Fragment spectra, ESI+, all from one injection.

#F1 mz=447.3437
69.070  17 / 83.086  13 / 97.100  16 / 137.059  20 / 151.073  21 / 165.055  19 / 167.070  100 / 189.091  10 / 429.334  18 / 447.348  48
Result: Ion formula C28H47O4+; adduct and structure open. Estimated probability 0.91. Observed at 1544 s.
Peak assignments: 69.070 C5H9+; 83.086 C6H11+; 97.100 C7H13+; 137.059 C8H9O2+; 165.055 C9H9O3+; 167.070 C9H11O3+; 189.091 C12H13O2+; 429.334 C28H45O3+ (H2O lost); 447.348 C28H47O4+ precursor

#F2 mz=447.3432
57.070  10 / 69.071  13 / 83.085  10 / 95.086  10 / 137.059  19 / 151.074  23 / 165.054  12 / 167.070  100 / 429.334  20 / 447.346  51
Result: Ion formula C28H47O4+; adduct and structure open. Estimated probability 0.91. Observed at 1547 s.
Peak assignments: 57.070 C4H9+; 69.071 C5H9+; 83.085 C6H11+; 95.086 C7H11+; 137.059 C8H9O2+; 151.074 C9H11O2+; 165.054 C9H9O3+; 167.070 C9H11O3+; 429.334 C28H45O3+ (H2O lost); 447.346 C28H47O4+ precursor

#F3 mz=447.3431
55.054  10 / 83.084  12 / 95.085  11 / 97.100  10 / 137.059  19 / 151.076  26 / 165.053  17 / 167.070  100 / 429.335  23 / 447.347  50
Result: Ion formula C28H47O4+; adduct and structure open. Estimated probability 0.91. Observed at 1546 s.
Peak assignments: 55.054 C4H7+; 83.084 C6H11+; 95.085 C7H11+; 97.100 C7H13+; 137.059 C8H9O2+; 151.076 C9H11O2+; 165.053 C9H9O3+; 167.070 C9H11O3+; 429.335 C28H45O3+ (H2O lost); 447.347 C28H47O4+ precursor

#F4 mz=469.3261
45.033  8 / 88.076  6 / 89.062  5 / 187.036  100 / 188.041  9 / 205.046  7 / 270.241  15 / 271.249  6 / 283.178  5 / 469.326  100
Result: Ion formula C28H46NaO4+; adduct and structure open. Another ion of the same compound would help confirm this. Estimated probability 0.96. Observed at 1545 s.
Peak assignments: 45.033 C2H5O+; 187.036 C9H8NaO3+; 205.046 C9H10NaO4+; 469.326 C28H46NaO4+ precursor

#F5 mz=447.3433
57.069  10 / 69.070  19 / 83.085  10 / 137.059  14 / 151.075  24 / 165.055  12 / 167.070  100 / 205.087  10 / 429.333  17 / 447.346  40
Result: Ion formula C28H47O4+; adduct and structure open. Estimated probability 0.91. Observed at 1547 s.
Peak assignments: 57.069 C4H9+; 69.070 C5H9+; 83.085 C6H11+; 137.059 C8H9O2+; 151.075 C9H11O2+; 165.055 C9H9O3+; 167.070 C9H11O3+; 205.087 C12H13O3+; 429.333 C28H45O3+ (H2O lost); 447.346 C28H47O4+ precursor

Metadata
Species: Nepenthes x ventrata
Mass spectrometer: Bruker Daltonics maXis series
Material: leaf blade
Treatment: fed Drosophila melanogaster
Time: 72 h
Extract: polar (methanol buffer)
Method: diluted 1:10 injection, positive mode
Project: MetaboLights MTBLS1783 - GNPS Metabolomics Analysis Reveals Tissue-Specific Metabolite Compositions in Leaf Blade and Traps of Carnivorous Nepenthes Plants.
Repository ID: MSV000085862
